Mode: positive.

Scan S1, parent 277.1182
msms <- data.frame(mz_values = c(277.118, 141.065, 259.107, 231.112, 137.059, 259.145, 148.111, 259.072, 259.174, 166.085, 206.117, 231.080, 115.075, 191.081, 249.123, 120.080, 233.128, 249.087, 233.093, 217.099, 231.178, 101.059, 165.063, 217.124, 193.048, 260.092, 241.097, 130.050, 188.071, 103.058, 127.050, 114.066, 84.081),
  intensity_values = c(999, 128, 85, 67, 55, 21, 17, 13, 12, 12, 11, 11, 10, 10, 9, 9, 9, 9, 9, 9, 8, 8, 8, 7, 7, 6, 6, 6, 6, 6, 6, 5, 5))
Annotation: Likely formula C14H16N2O4 ([M+H]+, ion C14H17N2O4+). Eluted at 138 s.
Peak assignments: 101.059: C5H9O2+ (C9H8N2O2 lost); 115.075: C6H11O2+ (C8H6N2O2 lost); 120.080: C8H10N+ (C6H7NO4 lost); 127.050: C5H7N2O2+ (C9H10O2 lost); 130.050: C5H8NO3+ (C9H9NO lost); 137.059: C8H9O2+ (C6H8N2O2 lost); 141.065: C6H9N2O2+ (C8H8O2 lost); 148.111: C10H14N+ (C4H3NO4 lost); 166.085: C9H12NO2+ (C5H5NO2 lost); 191.081: C10H11N2O2+ (C4H6O2 lost); 193.048: C10H9O4+ (C4H8N2 lost); 206.117: C12H16NO2+ (C2HNO2 lost); 231.112: C13H15N2O2+ (CH2O2 lost); 233.128: C13H17N2O2+ (CO2 lost); 249.123: C13H17N2O3+ (CO lost); 259.107: C14H15N2O3+ (H2O lost); 277.118: C14H17N2O4+ (precursor)

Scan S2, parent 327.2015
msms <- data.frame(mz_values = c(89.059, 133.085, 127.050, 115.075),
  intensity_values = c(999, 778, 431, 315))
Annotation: [M+H]+ of C14H30O8: heptaethylene glycol, OCCOCCOCCOCCOCCOCCOCCO. Likely class: Organooxygen compounds. Eluted at 195 s.
Peak assignments: 89.059: C4H9O2+ (*CCOCCO); 115.075: C6H11O2+; 133.085: C6H13O3+ (*CCOCCOCCO)
Ranked candidates for C14H30O8 [M+H]+: heptaethylene glycol, OCCOCCOCCOCCOCCOCCOCCO 97%; none of these 3%

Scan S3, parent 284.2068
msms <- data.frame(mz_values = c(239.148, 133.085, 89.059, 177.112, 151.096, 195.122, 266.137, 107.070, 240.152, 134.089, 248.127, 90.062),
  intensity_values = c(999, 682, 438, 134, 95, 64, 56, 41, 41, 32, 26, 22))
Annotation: Likely formula C12H26O6 ([M+NH4]+, ion C12H30NO6+). Likely class: Organooxygen compounds. Eluted at 133 s.
Peak assignments: 89.059: C4H9O2+ (C8H21NO4 lost); 107.070: C4H11O3+ (C8H19NO3 lost); 133.085: C6H13O3+ (C6H17NO3 lost); 151.096: C6H15O4+ (C6H15NO2 lost); 195.122: C8H19O5+ (C4H11NO lost); 239.148: C10H23O6+ (C2H7N lost)
Ranked candidates for C12H26O6 [M+NH4]+: 3,6,9,12,15-Pentaoxaheptadecan-1-ol, CCOCCOCCOCCOCCOCCO 52%; none of these 48%

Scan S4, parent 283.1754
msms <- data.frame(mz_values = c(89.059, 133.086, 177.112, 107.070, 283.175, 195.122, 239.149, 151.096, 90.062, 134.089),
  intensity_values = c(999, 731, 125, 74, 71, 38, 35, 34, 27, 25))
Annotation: [M+H]+, C12H26O7, O(CCOCCOCCO)CCOCCOCCO, Hexaethylene glycol [level 2]. (Organic oxygen compounds > Organooxygen compounds). Eluted at 158 s.
Peak assignments: 89.059: C4H9O2+ (*CCOCCO); 133.086: C6H13O3+ (*CCOCCOCCO); 151.096: C6H15O4+ (*OCCOCCOCCO); 177.112: C8H17O4+ (*CCOCCOCCOCCO); 195.122: C8H19O5+ (*OCCOCCOCCOCCO); 239.149: C10H23O6+ (C2H4O lost); 283.175: C12H27O7+ (precursor)

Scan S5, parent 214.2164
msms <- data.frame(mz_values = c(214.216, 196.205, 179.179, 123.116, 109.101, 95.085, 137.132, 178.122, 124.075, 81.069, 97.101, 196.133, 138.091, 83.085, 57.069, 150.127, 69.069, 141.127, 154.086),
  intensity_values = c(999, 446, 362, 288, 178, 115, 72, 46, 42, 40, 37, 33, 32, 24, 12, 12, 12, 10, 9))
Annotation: Composition C13H28NO+; not identified further. Eluted at 201 s.
Peak assignments: 81.069: C6H9+ (C7H19NO lost); 83.085: C6H11+ (C7H17NO lost); 95.085: C7H11+ (C6H17NO lost); 97.101: C7H13+ (C6H15NO lost); 109.101: C8H13+ (C5H15NO lost); 137.132: C10H17+ (C3H11NO lost); 179.179: C13H23+ (H2O + NH3 lost); 196.205: C13H26N+ (H2O lost); 214.216: C13H28NO+ (precursor)

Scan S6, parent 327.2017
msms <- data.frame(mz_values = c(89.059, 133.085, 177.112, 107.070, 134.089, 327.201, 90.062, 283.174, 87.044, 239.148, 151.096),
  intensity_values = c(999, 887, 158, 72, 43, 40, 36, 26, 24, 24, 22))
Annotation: Composition C14H31O8+; not identified further. Likely class: Organooxygen compounds. Eluted at 177 s.
Peak assignments: 89.059: C4H9O2+; 107.070: C4H11O3+; 133.085: C6H13O3+ (C8H18O5 lost); 177.112: C8H17O4+ (C6H14O4 lost); 327.201: C14H31O8+ (precursor)

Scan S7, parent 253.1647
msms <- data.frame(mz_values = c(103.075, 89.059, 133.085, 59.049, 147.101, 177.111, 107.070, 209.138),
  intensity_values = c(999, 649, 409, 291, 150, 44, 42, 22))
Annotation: Level 2: 2,5,8,11,14-Pentaoxahexadecan-16-ol | C11H24O6 | [M+H]+ | COCCOCCOCCOCCOCCO. (Organic oxygen compounds > Organooxygen compounds). Eluted at 178 s.
Peak assignments: 59.049: C3H7O+ (C8H18O5 lost); 89.059: C4H9O2+ (C7H16O4 lost); 103.075: C5H11O2+ (*CCOCCOC); 133.085: C6H13O3+ (C5H12O3 lost); 147.101: C7H15O3+ (*CCOCCOCCOC); 177.111: C8H17O4+ (C3H8O2 lost)

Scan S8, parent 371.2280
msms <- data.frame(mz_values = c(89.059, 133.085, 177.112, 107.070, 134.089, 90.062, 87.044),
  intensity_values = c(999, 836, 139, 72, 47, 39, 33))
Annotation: Composition C16H35O9+; not identified further. Likely class: Organooxygen compounds. Eluted at 193 s.
Peak assignments: 89.059: C4H9O2+; 107.070: C4H11O3+; 133.085: C6H13O3+; 177.112: C8H17O4+ (C8H18O5 lost)

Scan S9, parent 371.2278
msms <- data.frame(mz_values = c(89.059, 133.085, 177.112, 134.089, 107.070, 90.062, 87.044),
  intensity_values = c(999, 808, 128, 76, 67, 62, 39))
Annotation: Composition C16H35O9+; not identified further. Likely class: Organooxygen compounds. Eluted at 192 s.
Peak assignments: 89.059: C4H9O2+; 107.070: C4H11O3+; 133.085: C6H13O3+; 177.112: C8H17O4+ (C8H18O5 lost)

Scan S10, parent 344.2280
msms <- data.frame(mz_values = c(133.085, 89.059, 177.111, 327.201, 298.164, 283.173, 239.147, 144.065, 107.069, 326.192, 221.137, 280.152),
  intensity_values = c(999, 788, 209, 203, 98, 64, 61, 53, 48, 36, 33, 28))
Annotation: [M+NH4]+ of C14H30O8: heptaethylene glycol, OCCOCCOCCOCCOCCOCCOCCO. Likely class: Organooxygen compounds. Eluted at 177 s.
Peak assignments: 89.059: C4H9O2+ (*CCOCCO); 107.069: C4H11O3+ (*OCCOCCO); 133.085: C6H13O3+ (*CCOCCOCCO); 177.111: C8H17O4+ (*CCOCCOCCOCCO); 239.147: C10H23O6+ (*OCCOCCOCCOCCOCCO)
Ranked candidates for C14H30O8 [M+NH4]+: heptaethylene glycol, OCCOCCOCCOCCOCCOCCOCCO 94%; none of these 6%

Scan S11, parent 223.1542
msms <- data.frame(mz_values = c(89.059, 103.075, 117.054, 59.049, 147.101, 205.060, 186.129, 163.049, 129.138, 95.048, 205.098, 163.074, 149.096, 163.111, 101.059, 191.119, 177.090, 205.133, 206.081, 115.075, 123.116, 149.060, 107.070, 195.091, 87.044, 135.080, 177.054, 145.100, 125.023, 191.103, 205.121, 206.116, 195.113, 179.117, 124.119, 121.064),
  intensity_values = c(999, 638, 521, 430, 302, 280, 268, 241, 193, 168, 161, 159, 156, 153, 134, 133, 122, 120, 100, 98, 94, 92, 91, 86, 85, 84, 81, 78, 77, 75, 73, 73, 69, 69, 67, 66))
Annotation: Likely formula C10H22O5 ([M+H]+, ion C10H23O5+). Likely class: Organooxygen compounds. Eluted at 174 s.
Peak assignments: 59.049: C3H7O+ (C7H16O4 lost); 87.044: C4H7O2+ (C6H16O3 lost); 89.059: C4H9O2+ (C6H14O3 lost); 95.048: C6H7O+ (C4H16O4 lost); 101.059: C5H9O2+ (C5H14O3 lost); 103.075: C5H11O2+ (C5H12O3 lost); 107.070: C4H11O3+ (C6H12O2 lost); 115.075: C6H11O2+ (C4H12O3 lost); 117.054: C5H9O3+ (C5H14O2 lost); 121.064: C8H9O+ (C2H14O4 lost); 123.116: C9H15+ (CH8O5 lost); 135.080: C9H11O+ (CH12O4 lost); 147.101: C7H15O3+ (C3H8O2 lost)

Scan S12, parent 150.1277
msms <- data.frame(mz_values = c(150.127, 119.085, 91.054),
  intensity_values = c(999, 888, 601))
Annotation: Composition C10H16N+; not identified further. Likely class: Benzene and substituted derivatives. Eluted at 171 s.
Peak assignments: 91.054: C7H7+ (C3H9N lost); 119.085: C9H11+ (CH5N lost); 150.127: C10H16N+ (precursor)

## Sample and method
Source given for the study: environmental samples
MS platform: LTQ Orbitrap Elite
Material: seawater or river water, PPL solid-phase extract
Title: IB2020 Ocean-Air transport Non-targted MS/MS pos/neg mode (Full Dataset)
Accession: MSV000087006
